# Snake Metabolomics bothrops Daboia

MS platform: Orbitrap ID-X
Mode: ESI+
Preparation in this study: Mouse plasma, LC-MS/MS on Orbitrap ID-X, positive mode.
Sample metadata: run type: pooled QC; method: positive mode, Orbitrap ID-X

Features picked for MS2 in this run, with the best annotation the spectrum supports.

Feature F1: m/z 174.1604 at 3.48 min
[129.1024 <100.0> <C6H13N2O+> / 58.0653 <17.5> <C3H8N+> / 86.0967 <15.7> <C5H12N+> / 103.1232 <6.5> <C5H15N2+> / 84.0810 <4.1> <C5H10N+> / 132.9590 <4.0> / 51.9402 <3.0> / 68.9973 <3.0> / 114.9482 <2.9> / 96.9377 <2.4> / 111.0079 <2.2>]
Best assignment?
The ion is C8H20N3O+.
Chance of each structure for C8H19N3O [M+H]+: 1-[3-(dimethylamino)propyl]-3-ethylurea, CCNC(=O)NCCCN(C)C 30% | 3-[3-(dimethylamino)propyl]-1,1-dimethylurea, CN(C)CCCNC(=O)N(C)C 3% | none of these 67%

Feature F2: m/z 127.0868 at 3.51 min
[84.0810 <100.0> <C5H10N+> / 56.0497 <28.8> <C3H6N+> / 127.0868 <25.8> <precursor> / 57.0701 <7.9> <C4H9+> / 67.0544 <7.1> <C5H7+> / 81.0337 <6.0> <C5H5O+> / 53.0388 <5.1> <C4H5+> / 55.0181 <4.9> <C3H3O+> / 116.9664 <4.7> / 72.0446 <3.7> / 82.0654 <3.4> / 109.0287 <3.2> / 55.9346 <2.6> / 99.0443 <2.4> / 97.0397 <2.3> / 80.9454 <2.0>]
Which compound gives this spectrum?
Likely formula C6H10N2O ([M+H]+, ion C6H11N2O+).
Chance of each structure for C6H10N2O [M+H]+: C=CC1NC(=O)NC1C (in silico) 14% | 4-ethyl-5,6-dihydro-1H-pyrimidin-2-one, CCC1=NC(=O)NCC1 10% | 5-ethyl-3,4-dihydro-1H-pyrimidin-2-one, CCC1=CNC(=O)NC1 6% | 5-ethyl-4-methyl-1,3-oxazol-2-amine, CCc1oc(N)nc1C 4% | 4-ethyl-5-methyl-1,3-oxazol-2-amine, CCc1nc(N)oc1C 4% | none of these 62%

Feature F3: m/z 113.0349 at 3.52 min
[113.0347 <100.0> <precursor> / 70.0290 <84.4> <C3H4NO+> / 96.0082 <72.2> <C4H2NO2+> / 95.0245 <8.6> <C4H3N2O+> / 68.0132 <7.9> <C3H2NO+> / 97.0078 <7.8> / 99.0035 <7.8> / 85.0397 <4.6> <C3H5N2O+> / 104.9049 <4.4>]
Annotation?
Likely formula C4H4N2O2 ([M+H]+, ion C4H5N2O2+). Likely class: Diazines.
Chance of each structure for C4H4N2O2 [M+H]+: Uracil, O=c1cc[nH]c(=O)[nH]1 39% | none of these 61%

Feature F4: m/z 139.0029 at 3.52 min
[68.9973 <100.0> <C3HO2+> / 93.0575 <42.9> / 111.0079 <19.6> <C5H3O3+> / 76.0310 <15.4> / 55.0180 <15.2> <C3H3O+> / 58.9428 <5.7> / 76.9535 <4.3> / 57.9350 <3.9> / 93.9561 <3.3> / 94.9640 <3.2> / 62.9359 <2.0>]
Which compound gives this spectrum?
The ion is C6H3O4+.
Chance of each structure for C6H4O5 [M+H-H2O]+: 4-hydroxy-6-oxopyran-3-carboxylic acid, O=C(O)c1coc(=O)cc1O 12% | 4-hydroxy-6-oxopyran-2-carboxylic acid, O=C(O)c1cc(O)cc(=O)o1 10% | 2-hydroxy-6-oxopyran-4-carboxylic acid, O=C(O)c1cc(O)oc(=O)c1 8% | none of these 70%

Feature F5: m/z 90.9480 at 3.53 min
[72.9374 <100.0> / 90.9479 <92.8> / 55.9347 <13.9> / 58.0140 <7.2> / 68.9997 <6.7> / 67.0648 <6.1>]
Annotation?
Unassigned.

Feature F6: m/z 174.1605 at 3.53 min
[129.1024 <100.0> <C6H13N2O+> / 58.0653 <17.2> <C3H8N+> / 86.0966 <16.6> <C5H12N+> / 103.1232 <6.0> <C5H15N2+> / 132.9589 <5.1> / 84.0810 <4.1> <C5H10N+> / 68.9974 <3.9> / 51.9401 <3.2> / 114.9485 <2.5> / 174.1600 <2.3> <precursor>]
Best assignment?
The ion is C8H20N3O+.
Chance of each structure for C8H19N3O [M+H]+: 1-[3-(dimethylamino)propyl]-3-ethylurea, CCNC(=O)NCCCN(C)C 30% | 3-[3-(dimethylamino)propyl]-1,1-dimethylurea, CN(C)CCCNC(=O)N(C)C 3% | none of these 67%

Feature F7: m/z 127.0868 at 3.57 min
[84.0810 <100.0> <C5H10N+> / 56.0497 <30.7> <C3H6N+> / 127.0868 <24.3> <precursor> / 57.0701 <9.8> <C4H9+> / 67.0545 <5.5> <C5H7+> / 53.0388 <5.4> <C4H5+> / 72.0446 <5.0> <C3H6NO+> / 55.0181 <4.3> <C3H3O+> / 82.0655 <3.6> / 99.0444 <3.5> / 97.0078 <3.4> / 81.0337 <3.4> / 116.9665 <3.1> / 113.0192 <3.1> / 109.0286 <2.8> / 69.0338 <2.3> / 112.9792 <2.2> / 97.0398 <2.2> / 99.0035 <2.1> / 71.0495 <2.1> / 85.0513 <2.0> / 55.0544 <2.0>]
Annotation?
Likely formula C6H10N2O ([M+H]+, ion C6H11N2O+).
Chance of each structure for C6H10N2O [M+H]+: C=CC1NC(=O)NC1C (in silico) 14% | 4-ethyl-5,6-dihydro-1H-pyrimidin-2-one, CCC1=NC(=O)NCC1 10% | 5-ethyl-3,4-dihydro-1H-pyrimidin-2-one, CCC1=CNC(=O)NC1 6% | 5-ethyl-4-methyl-1,3-oxazol-2-amine, CCc1oc(N)nc1C 4% | 4-ethyl-5-methyl-1,3-oxazol-2-amine, CCc1nc(N)oc1C 4% | none of these 62%

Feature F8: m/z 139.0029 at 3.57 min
[68.9973 <100.0> <C3HO2+> / 93.0575 <34.8> / 111.0079 <21.1> <C5H3O3+> / 55.0180 <14.8> <C3H3O+> / 76.0310 <11.8> / 75.9456 <3.7> / 93.9561 <3.6> / 58.9428 <3.4> / 76.9534 <3.1> / 94.9640 <2.7> / 62.9359 <2.4> / 57.9350 <2.4> / 97.0078 <2.3>]
Best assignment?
The ion is C6H3O4+.
Chance of each structure for C6H4O5 [M+H-H2O]+: 4-hydroxy-6-oxopyran-3-carboxylic acid, O=C(O)c1coc(=O)cc1O 12% | 4-hydroxy-6-oxopyran-2-carboxylic acid, O=C(O)c1cc(O)cc(=O)o1 10% | 2-hydroxy-6-oxopyran-4-carboxylic acid, O=C(O)c1cc(O)oc(=O)c1 8% | none of these 70%
